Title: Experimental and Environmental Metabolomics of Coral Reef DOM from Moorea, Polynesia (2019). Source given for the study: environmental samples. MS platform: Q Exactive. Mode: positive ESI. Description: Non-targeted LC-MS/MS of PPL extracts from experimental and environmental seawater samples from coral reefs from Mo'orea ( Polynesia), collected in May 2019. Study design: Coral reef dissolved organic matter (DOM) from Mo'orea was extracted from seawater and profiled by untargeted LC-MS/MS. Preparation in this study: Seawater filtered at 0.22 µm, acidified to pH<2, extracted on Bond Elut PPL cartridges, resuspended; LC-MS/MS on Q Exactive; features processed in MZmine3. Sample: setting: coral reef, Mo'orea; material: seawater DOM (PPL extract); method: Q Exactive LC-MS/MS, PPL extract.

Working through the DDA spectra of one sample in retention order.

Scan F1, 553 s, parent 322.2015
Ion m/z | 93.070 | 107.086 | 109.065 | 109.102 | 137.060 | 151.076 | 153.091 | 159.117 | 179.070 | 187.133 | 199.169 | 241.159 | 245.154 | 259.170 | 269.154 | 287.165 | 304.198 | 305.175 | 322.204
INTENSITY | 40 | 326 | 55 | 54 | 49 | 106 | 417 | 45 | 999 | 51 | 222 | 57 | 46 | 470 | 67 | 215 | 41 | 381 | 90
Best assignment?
Likely formula C18H24O4 ([M+NH4]+, ion C18H28NO4+). (p = 0.95).
Annotated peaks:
  322.204: C18H28NO4+ precursor
  305.175: C18H25O4+ (NH3 lost)
  287.165: C18H23O3+ (H2O + NH3 lost)
  269.154: C18H21O2+ (2 H2O + NH3 lost)
  259.170: C17H23O2+ (CH5NO2 lost)
  245.154: C16H21O2+ (C2H7NO2 lost)
  241.159: C17H21O+ (CH7NO3 lost)
  199.169: C12H23O2+ (C6H5NO2 lost)
  187.133: C10H19O3+ (C8H9NO lost)
  179.070: C10H11O3+ (C8H17NO lost)
  159.117: C12H15+ (C6H13NO4 lost)
  153.091: C9H13O2+ (C9H15NO2 lost)
  151.076: C9H11O2+ (C9H17NO2 lost)
  137.060: C8H9O2+ (C10H19NO2 lost)
  109.102: C8H13+
  109.065: C7H9O+
  107.086: C8H11+
  93.070: C7H9+

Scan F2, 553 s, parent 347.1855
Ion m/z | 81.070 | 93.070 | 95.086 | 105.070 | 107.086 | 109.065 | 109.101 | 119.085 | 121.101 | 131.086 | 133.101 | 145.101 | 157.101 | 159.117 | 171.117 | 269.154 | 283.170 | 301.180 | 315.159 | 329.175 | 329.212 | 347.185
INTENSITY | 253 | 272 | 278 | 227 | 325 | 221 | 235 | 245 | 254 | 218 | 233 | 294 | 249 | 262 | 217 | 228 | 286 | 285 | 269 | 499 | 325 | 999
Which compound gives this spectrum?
Composition C20H27O5+; not identified further. (p = 1.00).
Annotated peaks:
  347.185: C20H27O5+ precursor
  329.175: C20H25O4+ (H2O lost)
  315.159: C19H23O4+ (CH4O lost)
  301.180: C19H25O3+ (CH2O2 lost)
  283.170: C19H23O2+ (CH2O2 + H2O lost)
  269.154: C18H21O2+ (C2H6O3 lost)
  171.117: C13H15+ (C7H12O5 lost)
  159.117: C12H15+ (C8H12O5 lost)
  157.101: C12H13+ (C8H14O5 lost)
  145.101: C11H13+
  133.101: C10H13+
  131.086: C10H11+
  121.101: C9H13+
  119.085: C9H11+
  109.101: C8H13+
  109.065: C7H9O+
  107.086: C8H11+
  105.070: C8H9+
  95.086: C7H11+
  93.070: C7H9+
  81.070: C6H9+

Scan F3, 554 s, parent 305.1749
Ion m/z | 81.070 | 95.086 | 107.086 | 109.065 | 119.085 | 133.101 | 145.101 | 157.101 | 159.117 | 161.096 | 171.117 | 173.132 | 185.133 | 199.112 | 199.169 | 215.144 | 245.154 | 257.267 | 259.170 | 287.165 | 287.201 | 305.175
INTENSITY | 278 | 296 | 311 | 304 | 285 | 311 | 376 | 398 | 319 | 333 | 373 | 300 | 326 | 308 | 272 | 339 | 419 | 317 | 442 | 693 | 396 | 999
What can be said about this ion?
Composition C18H25O4+; not identified further. (p = 1.00).
Annotated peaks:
  305.175: C18H25O4+ precursor
  287.165: C18H23O3+ (H2O lost)
  259.170: C17H23O2+ (CH2O2 lost)
  245.154: C16H21O2+ (C2H4O2 lost)
  215.144: C15H19O+ (C3H6O3 lost)
  199.112: C14H15O+ (C4H10O3 lost)
  185.133: C14H17+ (C4H8O4 lost)
  173.132: C13H17+ (C5H8O4 lost)
  171.117: C13H15+ (C5H10O4 lost)
  161.096: C11H13O+ (C7H12O3 lost)
  159.117: C12H15+ (C6H10O4 lost)
  157.101: C12H13+ (C6H12O4 lost)
  145.101: C11H13+ (C7H12O4 lost)
  133.101: C10H13+ (C8H12O4 lost)
  119.085: C9H11+ (C9H14O4 lost)
  109.065: C7H9O+ (C11H16O3 lost)
  107.086: C8H11+ (C10H14O4 lost)
  95.086: C7H11+
  81.070: C6H9+

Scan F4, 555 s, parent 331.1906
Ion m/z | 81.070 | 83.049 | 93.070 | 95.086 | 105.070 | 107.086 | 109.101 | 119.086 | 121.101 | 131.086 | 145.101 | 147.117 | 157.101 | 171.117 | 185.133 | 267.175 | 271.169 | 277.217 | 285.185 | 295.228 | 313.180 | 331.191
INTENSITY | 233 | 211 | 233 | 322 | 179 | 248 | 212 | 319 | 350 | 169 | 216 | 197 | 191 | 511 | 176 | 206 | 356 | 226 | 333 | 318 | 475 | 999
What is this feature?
Composition C20H27O4+; not identified further. (p = 1.00).
Annotated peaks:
  331.191: C20H27O4+ precursor
  313.180: C20H25O3+ (H2O lost)
  285.185: C19H25O2+ (CH2O2 lost)
  271.169: C18H23O2+ (C2H4O2 lost)
  267.175: C19H23O+ (CH2O2 + H2O lost)
  185.133: C14H17+ (C6H10O4 lost)
  171.117: C13H15+ (C7H12O4 lost)
  157.101: C12H13+ (C8H14O4 lost)
  147.117: C11H15+ (C9H12O4 lost)
  145.101: C11H13+ (C9H14O4 lost)
  131.086: C10H11+
  121.101: C9H13+
  119.086: C9H11+
  109.101: C8H13+
  107.086: C8H11+
  105.070: C8H9+
  95.086: C7H11+
  93.070: C7H9+
  83.049: C5H7O+
  81.070: C6H9+

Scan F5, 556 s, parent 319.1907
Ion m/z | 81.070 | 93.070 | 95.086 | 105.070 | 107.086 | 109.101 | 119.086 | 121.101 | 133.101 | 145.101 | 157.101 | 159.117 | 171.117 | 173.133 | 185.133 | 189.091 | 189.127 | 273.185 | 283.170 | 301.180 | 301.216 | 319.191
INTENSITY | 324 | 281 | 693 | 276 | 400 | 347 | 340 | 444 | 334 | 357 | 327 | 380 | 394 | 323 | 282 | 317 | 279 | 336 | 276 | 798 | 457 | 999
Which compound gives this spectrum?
Composition C19H27O4+; not identified further. (p = 0.99).
Annotated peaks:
  319.191: C19H27O4+ precursor
  301.180: C19H25O3+ (H2O lost)
  283.170: C19H23O2+ (2 H2O lost)
  273.185: C18H25O2+ (CH2O2 lost)
  189.127: C13H17O+ (C6H10O3 lost)
  189.091: C12H13O2+ (C7H14O2 lost)
  185.133: C14H17+ (C5H10O4 lost)
  173.133: C13H17+ (C6H10O4 lost)
  171.117: C13H15+ (C6H12O4 lost)
  159.117: C12H15+ (C7H12O4 lost)
  157.101: C12H13+ (C7H14O4 lost)
  145.101: C11H13+ (C8H14O4 lost)
  133.101: C10H13+ (C9H14O4 lost)
  121.101: C9H13+ (C10H14O4 lost)
  119.086: C9H11+
  109.101: C8H13+
  107.086: C8H11+
  105.070: C8H9+
  95.086: C7H11+
  93.070: C7H9+
  81.070: C6H9+

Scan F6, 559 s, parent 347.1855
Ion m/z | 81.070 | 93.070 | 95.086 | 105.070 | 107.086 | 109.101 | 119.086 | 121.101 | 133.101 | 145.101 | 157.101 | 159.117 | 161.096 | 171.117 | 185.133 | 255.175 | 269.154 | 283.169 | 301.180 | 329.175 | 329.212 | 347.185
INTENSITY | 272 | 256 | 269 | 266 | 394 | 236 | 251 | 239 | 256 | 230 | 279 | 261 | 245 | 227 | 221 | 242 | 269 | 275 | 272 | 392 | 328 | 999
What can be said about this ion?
Composition C20H27O5+; not identified further. (p = 1.00).
Annotated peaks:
  347.185: C20H27O5+ precursor
  329.175: C20H25O4+ (H2O lost)
  301.180: C19H25O3+ (CH2O2 lost)
  283.169: C19H23O2+ (CH2O2 + H2O lost)
  269.154: C18H21O2+ (C2H6O3 lost)
  255.175: C18H23O+ (C2H4O4 lost)
  185.133: C14H17+ (C6H10O5 lost)
  171.117: C13H15+ (C7H12O5 lost)
  161.096: C11H13O+ (C9H14O4 lost)
  159.117: C12H15+ (C8H12O5 lost)
  157.101: C12H13+ (C8H14O5 lost)
  145.101: C11H13+
  133.101: C10H13+
  121.101: C9H13+
  119.086: C9H11+
  109.101: C8H13+
  107.086: C8H11+
  105.070: C8H9+
  95.086: C7H11+
  93.070: C7H9+
  81.070: C6H9+

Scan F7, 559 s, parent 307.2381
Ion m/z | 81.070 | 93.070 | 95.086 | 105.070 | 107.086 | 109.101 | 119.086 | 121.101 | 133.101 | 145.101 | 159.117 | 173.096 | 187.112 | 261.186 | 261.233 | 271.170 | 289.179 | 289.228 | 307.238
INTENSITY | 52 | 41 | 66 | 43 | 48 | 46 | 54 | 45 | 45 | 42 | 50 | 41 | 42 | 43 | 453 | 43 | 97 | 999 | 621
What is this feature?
Likely formula C18H30N2O2 ([M+H]+, ion C18H31N2O2+). (p = 0.72).
Annotated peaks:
  307.238: C18H31N2O2+ precursor
  289.228: C18H29N2O+ (H2O lost)
  261.233: C17H29N2+ (CH2O2 lost)
  159.117: C12H15+ (C6H16N2O2 lost)
  145.101: C11H13+ (C7H18N2O2 lost)
  133.101: C10H13+ (C8H18N2O2 lost)
  121.101: C9H13+ (C9H18N2O2 lost)
  119.086: C9H11+ (C9H20N2O2 lost)
  109.101: C8H13+ (C10H18N2O2 lost)
  107.086: C8H11+
  105.070: C8H9+
  95.086: C7H11+
  93.070: C7H9+
  81.070: C6H9+

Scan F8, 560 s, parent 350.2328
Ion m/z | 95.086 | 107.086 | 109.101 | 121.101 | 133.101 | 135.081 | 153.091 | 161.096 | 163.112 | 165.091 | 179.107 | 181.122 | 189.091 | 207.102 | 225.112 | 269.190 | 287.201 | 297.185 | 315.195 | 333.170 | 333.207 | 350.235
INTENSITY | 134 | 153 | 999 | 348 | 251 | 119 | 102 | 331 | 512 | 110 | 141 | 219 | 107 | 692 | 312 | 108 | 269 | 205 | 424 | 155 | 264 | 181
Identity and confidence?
Likely formula C20H28O4 ([M+NH4]+, ion C20H32NO4+). (p = 0.99).
Annotated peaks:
  350.235: C20H32NO4+ precursor
  333.207: C20H29O4+ (NH3 lost)
  315.195: C20H27O3+ (H2O + NH3 lost)
  297.185: C20H25O2+ (2 H2O + NH3 lost)
  287.201: C19H27O2+ (CH5NO2 lost)
  269.190: C19H25O+ (CH7NO3 lost)
  225.112: C12H17O4+ (C8H15N lost)
  207.102: C12H15O3+ (C8H17NO lost)
  189.091: C12H13O2+ (C8H19NO2 lost)
  181.122: C11H17O2+ (C9H15NO2 lost)
  179.107: C11H15O2+ (C9H17NO2 lost)
  165.091: C10H13O2+ (C10H19NO2 lost)
  163.112: C11H15O+ (C9H17NO3 lost)
  161.096: C11H13O+ (C9H19NO3 lost)
  153.091: C9H13O2+ (C11H19NO2 lost)
  135.081: C9H11O+
  133.101: C10H13+
  121.101: C9H13+
  109.101: C8H13+
  107.086: C8H11+
  95.086: C7H11+

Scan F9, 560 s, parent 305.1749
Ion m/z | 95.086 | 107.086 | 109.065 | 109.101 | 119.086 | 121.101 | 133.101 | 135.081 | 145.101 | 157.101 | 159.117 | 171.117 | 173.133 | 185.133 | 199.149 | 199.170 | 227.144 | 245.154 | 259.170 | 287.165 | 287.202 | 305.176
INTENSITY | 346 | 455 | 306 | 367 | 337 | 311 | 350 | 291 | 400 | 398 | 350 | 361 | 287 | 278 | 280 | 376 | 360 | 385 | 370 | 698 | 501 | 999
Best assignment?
Composition C18H25O4+; not identified further. (p = 1.00).
Annotated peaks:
  305.176: C18H25O4+ precursor
  287.165: C18H23O3+ (H2O lost)
  259.170: C17H23O2+ (CH2O2 lost)
  245.154: C16H21O2+ (C2H4O2 lost)
  227.144: C16H19O+ (C2H6O3 lost)
  199.149: C15H19+ (C3H6O4 lost)
  185.133: C14H17+ (C4H8O4 lost)
  173.133: C13H17+ (C5H8O4 lost)
  171.117: C13H15+ (C5H10O4 lost)
  159.117: C12H15+ (C6H10O4 lost)
  157.101: C12H13+ (C6H12O4 lost)
  145.101: C11H13+ (C7H12O4 lost)
  135.081: C9H11O+ (C9H14O3 lost)
  133.101: C10H13+ (C8H12O4 lost)
  121.101: C9H13+ (C9H12O4 lost)
  119.086: C9H11+ (C9H14O4 lost)
  109.101: C8H13+ (C10H12O4 lost)
  109.065: C7H9O+ (C11H16O3 lost)
  107.086: C8H11+ (C10H14O4 lost)
  95.086: C7H11+

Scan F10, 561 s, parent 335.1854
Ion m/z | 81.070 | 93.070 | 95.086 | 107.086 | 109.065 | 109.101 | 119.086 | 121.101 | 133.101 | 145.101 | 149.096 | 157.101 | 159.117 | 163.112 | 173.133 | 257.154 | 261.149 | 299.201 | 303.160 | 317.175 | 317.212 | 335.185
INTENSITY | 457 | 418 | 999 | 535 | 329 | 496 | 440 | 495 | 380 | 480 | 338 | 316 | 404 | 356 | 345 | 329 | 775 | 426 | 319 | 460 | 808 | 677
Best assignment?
Composition C19H27O5+; not identified further. (p = 0.99).
Annotated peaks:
  335.185: C19H27O5+ precursor
  317.175: C19H25O4+ (H2O lost)
  303.160: C18H23O4+ (CH4O lost)
  261.149: C16H21O3+ (C3H6O2 lost)
  257.154: C17H21O2+ (C2H6O3 lost)
  173.133: C13H17+ (C6H10O5 lost)
  163.112: C11H15O+ (C8H12O4 lost)
  159.117: C12H15+ (C7H12O5 lost)
  157.101: C12H13+ (C7H14O5 lost)
  149.096: C10H13O+ (C9H14O4 lost)
  145.101: C11H13+ (C8H14O5 lost)
  133.101: C10H13+
  121.101: C9H13+
  119.086: C9H11+
  109.101: C8H13+
  109.065: C7H9O+
  107.086: C8H11+
  95.086: C7H11+
  93.070: C7H9+
  81.070: C6H9+

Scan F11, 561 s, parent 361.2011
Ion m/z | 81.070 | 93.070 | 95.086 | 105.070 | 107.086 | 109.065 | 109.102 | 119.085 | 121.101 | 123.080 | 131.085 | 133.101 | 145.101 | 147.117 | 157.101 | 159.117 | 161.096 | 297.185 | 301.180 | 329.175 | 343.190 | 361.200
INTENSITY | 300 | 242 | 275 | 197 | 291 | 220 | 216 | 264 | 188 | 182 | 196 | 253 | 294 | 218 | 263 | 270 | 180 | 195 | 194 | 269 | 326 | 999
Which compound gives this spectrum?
Composition C21H29O5+; not identified further. (p = 1.00).
Annotated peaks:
  361.200: C21H29O5+ precursor
  343.190: C21H27O4+ (H2O lost)
  329.175: C20H25O4+ (CH4O lost)
  301.180: C19H25O3+ (C2H4O2 lost)
  297.185: C20H25O2+ (CH2O2 + H2O lost)
  161.096: C11H13O+
  159.117: C12H15+
  157.101: C12H13+
  147.117: C11H15+
  145.101: C11H13+
  133.101: C10H13+
  131.085: C10H11+
  123.080: C8H11O+
  121.101: C9H13+
  119.085: C9H11+
  109.102: C8H13+
  109.065: C7H9O+
  107.086: C8H11+
  105.070: C8H9+
  95.086: C7H11+
  93.070: C7H9+
  81.070: C6H9+

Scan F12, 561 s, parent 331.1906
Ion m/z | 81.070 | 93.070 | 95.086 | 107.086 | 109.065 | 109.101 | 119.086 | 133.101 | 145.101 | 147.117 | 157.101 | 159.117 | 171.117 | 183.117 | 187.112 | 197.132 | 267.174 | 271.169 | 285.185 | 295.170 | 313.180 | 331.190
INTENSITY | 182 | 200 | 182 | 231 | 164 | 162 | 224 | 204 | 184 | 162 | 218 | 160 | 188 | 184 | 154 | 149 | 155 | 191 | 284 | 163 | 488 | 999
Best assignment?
Composition C20H27O4+; not identified further. (p = 1.00).
Annotated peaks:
  331.190: C20H27O4+ precursor
  313.180: C20H25O3+ (H2O lost)
  295.170: C20H23O2+ (2 H2O lost)
  285.185: C19H25O2+ (CH2O2 lost)
  271.169: C18H23O2+ (C2H4O2 lost)
  267.174: C19H23O+ (CH2O2 + H2O lost)
  197.132: C15H17+ (C5H10O4 lost)
  187.112: C13H15O+ (C7H12O3 lost)
  183.117: C14H15+ (C6H12O4 lost)
  171.117: C13H15+ (C7H12O4 lost)
  159.117: C12H15+ (C8H12O4 lost)
  157.101: C12H13+ (C8H14O4 lost)
  147.117: C11H15+ (C9H12O4 lost)
  145.101: C11H13+ (C9H14O4 lost)
  133.101: C10H13+ (C10H14O4 lost)
  119.086: C9H11+
  109.101: C8H13+
  109.065: C7H9O+
  107.086: C8H11+
  95.086: C7H11+
  93.070: C7H9+
  81.070: C6H9+

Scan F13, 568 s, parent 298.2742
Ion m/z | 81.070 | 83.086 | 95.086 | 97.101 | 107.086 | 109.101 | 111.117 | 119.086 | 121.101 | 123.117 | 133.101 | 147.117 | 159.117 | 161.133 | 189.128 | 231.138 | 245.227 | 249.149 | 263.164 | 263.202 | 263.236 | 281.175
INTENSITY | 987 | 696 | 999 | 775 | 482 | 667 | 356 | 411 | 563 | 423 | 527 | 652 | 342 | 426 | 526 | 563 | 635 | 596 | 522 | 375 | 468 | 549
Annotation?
Composition C18H36NO2+; not identified further. Likely class: Fatty Acyls. (p = 1.00).
Annotated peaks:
  245.227: C18H29+ (2 H2O + NH3 lost)
  161.133: C12H17+ (C6H19NO2 lost)
  159.117: C12H15+ (C6H21NO2 lost)
  147.117: C11H15+ (C7H21NO2 lost)
  133.101: C10H13+ (C8H23NO2 lost)
  123.117: C9H15+ (C9H21NO2 lost)
  121.101: C9H13+ (C9H23NO2 lost)
  119.086: C9H11+ (C9H25NO2 lost)
  111.117: C8H15+ (C10H21NO2 lost)
  109.101: C8H13+ (C10H23NO2 lost)
  107.086: C8H11+ (C10H25NO2 lost)
  97.101: C7H13+
  95.086: C7H11+
  83.086: C6H11+
  81.070: C6H9+
Chance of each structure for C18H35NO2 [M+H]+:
  CCCCCCCCCC(=O)CCCCCCCC(N)=O (in silico), p=0.17
  8-(3-octyloxiran-2-yl)octanamide, CCCCCCCCC1OC1CCCCCCCC(N)=O, p=0.04
  other, p=0.79

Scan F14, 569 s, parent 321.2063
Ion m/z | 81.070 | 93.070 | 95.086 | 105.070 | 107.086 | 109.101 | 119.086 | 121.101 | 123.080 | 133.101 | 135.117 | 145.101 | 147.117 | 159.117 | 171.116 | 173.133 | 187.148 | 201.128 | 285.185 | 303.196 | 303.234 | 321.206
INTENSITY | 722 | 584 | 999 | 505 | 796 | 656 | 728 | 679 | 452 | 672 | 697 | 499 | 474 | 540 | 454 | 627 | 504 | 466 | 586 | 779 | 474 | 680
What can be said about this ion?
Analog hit: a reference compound | CC1CCC2(CO)C(C(=O)O)=CCCC2C1(C)CCC(CO)CCO | [M+H-2H2O]+ | delta +1.9793 | +O -CH2. (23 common, 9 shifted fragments) Ion formula C19H29O4+. The scaffold is a hypothesis.
Annotated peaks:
  321.206: C19H29O4+ precursor
  303.196: C19H27O3+ (H2O lost)
  285.185: C19H25O2+ (2 H2O lost)
  201.128: C14H17O+ (C5H12O3 lost)
  187.148: C14H19+ (C5H10O4 lost)
  173.133: C13H17+ (C6H12O4 lost)
  171.116: C13H15+ (C6H14O4 lost)
  159.117: C12H15+ (C7H14O4 lost)
  147.117: C11H15+ (C8H14O4 lost)
  145.101: C11H13+ (C8H16O4 lost)
  135.117: C10H15+ (C9H14O4 lost)
  133.101: C10H13+ (C9H16O4 lost)
  123.080: C8H11O+ (C11H18O3 lost)
  121.101: C9H13+
  119.086: C9H11+
  109.101: C8H13+
  107.086: C8H11+
  105.070: C8H9+
  95.086: C7H11+
  93.070: C7H9+
  81.070: C6H9+

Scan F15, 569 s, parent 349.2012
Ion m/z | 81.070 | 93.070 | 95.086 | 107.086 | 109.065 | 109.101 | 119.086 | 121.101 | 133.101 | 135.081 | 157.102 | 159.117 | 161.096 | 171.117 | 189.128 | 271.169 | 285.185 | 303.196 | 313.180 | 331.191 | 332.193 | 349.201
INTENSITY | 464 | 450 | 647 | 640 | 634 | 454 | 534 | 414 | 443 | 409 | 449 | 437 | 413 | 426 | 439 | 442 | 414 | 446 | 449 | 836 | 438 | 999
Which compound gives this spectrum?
Likely formula C20H28O5 ([M+H]+, ion C20H29O5+). (p = 0.87).
Annotated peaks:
  349.201: C20H29O5+ precursor
  331.191: C20H27O4+ (H2O lost)
  313.180: C20H25O3+ (2 H2O lost)
  303.196: C19H27O3+ (CH2O2 lost)
  285.185: C19H25O2+ (CH2O2 + H2O lost)
  271.169: C18H23O2+ (C2H6O3 lost)
  189.128: C13H17O+ (C7H12O4 lost)
  171.117: C13H15+ (C7H14O5 lost)
  161.096: C11H13O+ (C9H16O4 lost)
  159.117: C12H15+ (C8H14O5 lost)
  157.102: C12H13+ (C8H16O5 lost)
  135.081: C9H11O+
  133.101: C10H13+
  121.101: C9H13+
  119.086: C9H11+
  109.101: C8H13+
  109.065: C7H9O+
  107.086: C8H11+
  95.086: C7H11+
  93.070: C7H9+
  81.070: C6H9+

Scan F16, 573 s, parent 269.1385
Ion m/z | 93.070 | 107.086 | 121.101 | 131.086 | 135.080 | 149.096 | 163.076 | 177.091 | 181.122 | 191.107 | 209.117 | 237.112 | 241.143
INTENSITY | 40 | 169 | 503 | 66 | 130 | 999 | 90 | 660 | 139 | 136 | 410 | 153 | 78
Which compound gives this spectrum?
Composition C14H21O5+; not identified further. (p = 1.00).
Annotated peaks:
  241.143: C13H21O4+ (CO lost)
  237.112: C13H17O4+ (CH4O lost)
  209.117: C12H17O3+ (C2H4O2 lost)
  191.107: C12H15O2+ (C2H6O3 lost)
  181.122: C11H17O2+ (C3H4O3 lost)
  177.091: C11H13O2+ (C3H8O3 lost)
  163.076: C10H11O2+ (C4H10O3 lost)
  149.096: C10H13O+ (C4H8O4 lost)
  135.080: C9H11O+ (C5H10O4 lost)
  131.086: C10H11+ (C4H10O5 lost)
  121.101: C9H13+ (C5H8O5 lost)
  107.086: C8H11+ (C6H10O5 lost)
  93.070: C7H9+ (C7H12O5 lost)

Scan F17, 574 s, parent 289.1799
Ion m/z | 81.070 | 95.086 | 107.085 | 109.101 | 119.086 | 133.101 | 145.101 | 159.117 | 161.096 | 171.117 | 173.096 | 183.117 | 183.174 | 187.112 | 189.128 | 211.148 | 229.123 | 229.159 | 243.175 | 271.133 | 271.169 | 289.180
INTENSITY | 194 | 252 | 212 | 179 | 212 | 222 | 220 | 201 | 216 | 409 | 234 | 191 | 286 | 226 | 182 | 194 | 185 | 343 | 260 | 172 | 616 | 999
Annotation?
Composition C18H25O3+; not identified further. (p = 1.00).
Annotated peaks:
  289.180: C18H25O3+ precursor
  271.169: C18H23O2+ (H2O lost)
  243.175: C17H23O+ (CH2O2 lost)
  229.159: C16H21O+ (C2H4O2 lost)
  229.123: C15H17O2+ (C3H8O lost)
  211.148: C16H19+ (C2H6O3 lost)
  189.128: C13H17O+ (C5H8O2 lost)
  187.112: C13H15O+ (C5H10O2 lost)
  183.117: C14H15+ (C4H10O3 lost)
  173.096: C12H13O+ (C6H12O2 lost)
  171.117: C13H15+ (C5H10O3 lost)
  161.096: C11H13O+ (C7H12O2 lost)
  159.117: C12H15+ (C6H10O3 lost)
  145.101: C11H13+ (C7H12O3 lost)
  133.101: C10H13+ (C8H12O3 lost)
  119.086: C9H11+ (C9H14O3 lost)
  109.101: C8H13+ (C10H12O3 lost)
  107.085: C8H11+ (C10H14O3 lost)
  95.086: C7H11+ (C11H14O3 lost)
  81.070: C6H9+

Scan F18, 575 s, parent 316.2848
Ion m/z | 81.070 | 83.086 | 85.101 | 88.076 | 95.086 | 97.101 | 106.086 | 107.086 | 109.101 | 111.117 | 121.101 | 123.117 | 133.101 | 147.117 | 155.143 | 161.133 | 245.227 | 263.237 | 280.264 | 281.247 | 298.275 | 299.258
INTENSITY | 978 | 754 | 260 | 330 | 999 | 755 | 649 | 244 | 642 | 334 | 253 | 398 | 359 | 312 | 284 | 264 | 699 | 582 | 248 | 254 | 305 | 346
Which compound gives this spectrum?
Composition C18H38NO3+; not identified further. (p = 1.00).
Annotated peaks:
  299.258: C18H35O3+ (NH3 lost)
  298.275: C18H36NO2+ (H2O lost)
  281.247: C18H33O2+ (H2O + NH3 lost)
  280.264: C18H34NO+ (2 H2O lost)
  263.237: C18H31O+ (2 H2O + NH3 lost)
  245.227: C18H29+ (H9NO3 lost)
  161.133: C12H17+ (C6H21NO3 lost)
  155.143: C10H19O+ (C8H19NO2 lost)
  147.117: C11H15+ (C7H23NO3 lost)
  133.101: C10H13+ (C8H25NO3 lost)
  123.117: C9H15+ (C9H23NO3 lost)
  121.101: C9H13+ (C9H25NO3 lost)
  111.117: C8H15+
  109.101: C8H13+
  107.086: C8H11+
  97.101: C7H13+
  95.086: C7H11+
  85.101: C6H13+
  83.086: C6H11+
  81.070: C6H9+

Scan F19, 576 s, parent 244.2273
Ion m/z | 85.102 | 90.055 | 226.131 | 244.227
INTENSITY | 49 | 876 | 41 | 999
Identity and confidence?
Likely formula C14H29NO2 ([M+H]+, ion C14H30NO2+). Likely class: Carboxylic acids and derivatives. (p = 0.95).
Annotated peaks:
  244.227: C14H30NO2+ precursor
  90.055: C3H8NO2+ (C11H22 lost)
  85.102: C6H13+ (C8H17NO2 lost)

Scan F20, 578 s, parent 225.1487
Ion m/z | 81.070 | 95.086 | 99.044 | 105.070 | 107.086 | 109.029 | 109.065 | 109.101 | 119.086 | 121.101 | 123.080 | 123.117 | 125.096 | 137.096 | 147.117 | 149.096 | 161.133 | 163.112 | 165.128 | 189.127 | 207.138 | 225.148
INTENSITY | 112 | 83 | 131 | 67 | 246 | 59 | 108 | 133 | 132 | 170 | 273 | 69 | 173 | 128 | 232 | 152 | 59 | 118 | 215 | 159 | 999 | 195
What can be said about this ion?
Likely formula C13H20O3 ([M+H]+, ion C13H21O3+). (p = 0.94).
Annotated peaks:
  225.148: C13H21O3+ precursor
  207.138: C13H19O2+ (H2O lost)
  189.127: C13H17O+ (2 H2O lost)
  165.128: C11H17O+ (C2H4O2 lost)
  163.112: C11H15O+ (C2H6O2 lost)
  161.133: C12H17+ (CH2O2 + H2O lost)
  149.096: C10H13O+ (C3H8O2 lost)
  147.117: C11H15+ (C2H6O3 lost)
  137.096: C9H13O+ (C4H8O2 lost)
  125.096: C8H13O+ (C5H8O2 lost)
  123.117: C9H15+ (C4H6O3 lost)
  123.080: C8H11O+ (C5H10O2 lost)
  121.101: C9H13+ (C4H8O3 lost)
  119.086: C9H11+ (C4H10O3 lost)
  109.101: C8H13+ (C5H8O3 lost)
  109.065: C7H9O+ (C6H12O2 lost)
  109.029: C6H5O2+ (C7H16O lost)
  107.086: C8H11+ (C5H10O3 lost)
  105.070: C8H9+ (C5H12O3 lost)
  99.044: C5H7O2+ (C8H14O lost)
  95.086: C7H11+ (C6H10O3 lost)
  81.070: C6H9+ (C7H12O3 lost)

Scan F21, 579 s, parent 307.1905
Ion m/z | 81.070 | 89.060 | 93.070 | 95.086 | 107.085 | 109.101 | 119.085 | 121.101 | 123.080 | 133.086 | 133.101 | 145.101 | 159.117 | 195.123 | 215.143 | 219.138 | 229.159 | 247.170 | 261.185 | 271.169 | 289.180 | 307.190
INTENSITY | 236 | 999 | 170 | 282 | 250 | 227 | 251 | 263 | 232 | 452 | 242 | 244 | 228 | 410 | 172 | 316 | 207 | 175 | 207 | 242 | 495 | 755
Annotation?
Composition C18H27O4+; not identified further. (p = 0.99).
Annotated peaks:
  307.190: C18H27O4+ precursor
  289.180: C18H25O3+ (H2O lost)
  271.169: C18H23O2+ (2 H2O lost)
  261.185: C17H25O2+ (CH2O2 lost)
  247.170: C16H23O2+ (C2H4O2 lost)
  229.159: C16H21O+ (C2H6O3 lost)
  219.138: C14H19O2+ (C4H8O2 lost)
  215.143: C15H19O+ (C3H8O3 lost)
  159.117: C12H15+ (C6H12O4 lost)
  145.101: C11H13+ (C7H14O4 lost)
  133.101: C10H13+ (C8H14O4 lost)
  123.080: C8H11O+ (C10H16O3 lost)
  121.101: C9H13+ (C9H14O4 lost)
  119.085: C9H11+ (C9H16O4 lost)
  109.101: C8H13+ (C10H14O4 lost)
  107.085: C8H11+
  95.086: C7H11+
  93.070: C7H9+
  81.070: C6H9+

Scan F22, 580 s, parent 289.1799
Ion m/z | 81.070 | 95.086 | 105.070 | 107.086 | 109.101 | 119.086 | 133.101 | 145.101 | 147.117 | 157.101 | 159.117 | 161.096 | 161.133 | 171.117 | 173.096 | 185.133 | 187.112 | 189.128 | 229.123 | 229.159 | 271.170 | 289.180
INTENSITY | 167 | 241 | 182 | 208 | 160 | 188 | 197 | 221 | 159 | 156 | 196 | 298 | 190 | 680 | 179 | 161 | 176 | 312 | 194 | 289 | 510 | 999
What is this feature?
Composition C18H25O3+; not identified further. (p = 1.00).
Annotated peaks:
  289.180: C18H25O3+ precursor
  271.170: C18H23O2+ (H2O lost)
  229.159: C16H21O+ (C2H4O2 lost)
  229.123: C15H17O2+ (C3H8O lost)
  189.128: C13H17O+ (C5H8O2 lost)
  187.112: C13H15O+ (C5H10O2 lost)
  185.133: C14H17+ (C4H8O3 lost)
  173.096: C12H13O+ (C6H12O2 lost)
  171.117: C13H15+ (C5H10O3 lost)
  161.133: C12H17+ (C6H8O3 lost)
  161.096: C11H13O+ (C7H12O2 lost)
  159.117: C12H15+ (C6H10O3 lost)
  157.101: C12H13+ (C6H12O3 lost)
  147.117: C11H15+ (C7H10O3 lost)
  145.101: C11H13+ (C7H12O3 lost)
  133.101: C10H13+ (C8H12O3 lost)
  119.086: C9H11+ (C9H14O3 lost)
  109.101: C8H13+ (C10H12O3 lost)
  107.086: C8H11+ (C10H14O3 lost)
  105.070: C8H9+ (C10H16O3 lost)
  95.086: C7H11+ (C11H14O3 lost)
  81.070: C6H9+

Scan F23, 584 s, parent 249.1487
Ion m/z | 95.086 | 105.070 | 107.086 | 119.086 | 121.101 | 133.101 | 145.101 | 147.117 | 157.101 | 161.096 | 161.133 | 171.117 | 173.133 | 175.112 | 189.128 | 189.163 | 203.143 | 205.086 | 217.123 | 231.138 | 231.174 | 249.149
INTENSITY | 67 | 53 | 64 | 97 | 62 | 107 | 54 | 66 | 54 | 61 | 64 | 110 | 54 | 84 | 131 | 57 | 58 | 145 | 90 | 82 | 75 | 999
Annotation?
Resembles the [M+H-H2O]+ spectrum of Walleminone (C=C1CC(O)C(O)C(C)C(=O)CC2C1CC2(C)C, m/z 235.1693); the precursor differs by +O -H2. (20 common, 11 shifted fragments) That gives C15H21O3+. Treat the relationship as a lead only.
Annotated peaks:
  249.149: C15H21O3+ precursor
  231.138: C15H19O2+ (H2O lost)
  203.143: C14H19O+ (CH2O2 lost)
  189.128: C13H17O+ (C2H4O2 lost)
  175.112: C12H15O+ (C3H6O2 lost)
  173.133: C13H17+ (C2H4O3 lost)
  171.117: C13H15+ (C2H6O3 lost)
  161.133: C12H17+ (C3H4O3 lost)
  161.096: C11H13O+ (C4H8O2 lost)
  157.101: C12H13+ (C3H8O3 lost)
  147.117: C11H15+ (C4H6O3 lost)
  145.101: C11H13+ (C4H8O3 lost)
  133.101: C10H13+ (C5H8O3 lost)
  121.101: C9H13+ (C6H8O3 lost)
  119.086: C9H11+ (C6H10O3 lost)
  107.086: C8H11+ (C7H10O3 lost)
  105.070: C8H9+ (C7H12O3 lost)
  95.086: C7H11+ (C8H10O3 lost)

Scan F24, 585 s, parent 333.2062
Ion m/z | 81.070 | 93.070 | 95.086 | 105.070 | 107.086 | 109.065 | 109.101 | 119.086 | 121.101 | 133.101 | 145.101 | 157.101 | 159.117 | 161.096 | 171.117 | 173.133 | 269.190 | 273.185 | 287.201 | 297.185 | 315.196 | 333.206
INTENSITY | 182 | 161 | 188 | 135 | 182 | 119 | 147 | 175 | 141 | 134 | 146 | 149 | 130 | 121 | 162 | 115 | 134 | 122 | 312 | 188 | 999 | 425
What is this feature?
Level 3: related to the [M+H]+ ion of 3,8,12,16-tetramethyl-7,18-dioxatricyclo[13.3.0.06,8]octadeca-2,11,15-trien-17-one, CC1=CCCC2(C)OC2CCC(C)=CC2OC(=O)C(C)=C2CC1, with +O (+15.9949 Da). 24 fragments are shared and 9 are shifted. So [M+H]+ of C20H28O4. The formula is firmer than the structure.
Annotated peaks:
  333.206: C20H29O4+ precursor
  315.196: C20H27O3+ (H2O lost)
  297.185: C20H25O2+ (2 H2O lost)
  287.201: C19H27O2+ (CH2O2 lost)
  273.185: C18H25O2+ (C2H4O2 lost)
  269.190: C19H25O+ (CH2O2 + H2O lost)
  173.133: C13H17+ (C7H12O4 lost)
  171.117: C13H15+ (C7H14O4 lost)
  161.096: C11H13O+ (C9H16O3 lost)
  159.117: C12H15+ (C8H14O4 lost)
  157.101: C12H13+ (C8H16O4 lost)
  145.101: C11H13+ (C9H16O4 lost)
  133.101: C10H13+
  121.101: C9H13+
  119.086: C9H11+
  109.101: C8H13+
  109.065: C7H9O+
  107.086: C8H11+
  105.070: C8H9+
  95.086: C7H11+
  93.070: C7H9+
  81.070: C6H9+

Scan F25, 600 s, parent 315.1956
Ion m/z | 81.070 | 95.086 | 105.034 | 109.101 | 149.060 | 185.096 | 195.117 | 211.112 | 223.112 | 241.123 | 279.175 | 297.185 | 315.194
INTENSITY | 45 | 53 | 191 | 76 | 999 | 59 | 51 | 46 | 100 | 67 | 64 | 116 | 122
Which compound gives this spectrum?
Composition C20H27O3+; not identified further. (p = 1.00).
Annotated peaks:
  315.194: C20H27O3+ precursor
  297.185: C20H25O2+ (H2O lost)
  279.175: C20H23O+ (2 H2O lost)
  241.123: C16H17O2+ (C4H10O lost)
  211.112: C15H15O+ (C5H12O2 lost)
  195.117: C15H15+ (C5H12O3 lost)
  185.096: C13H13O+ (C7H14O2 lost)
  149.060: C9H9O2+ (C11H18O lost)
  109.101: C8H13+
  105.034: C7H5O+
  95.086: C7H11+
  81.070: C6H9+
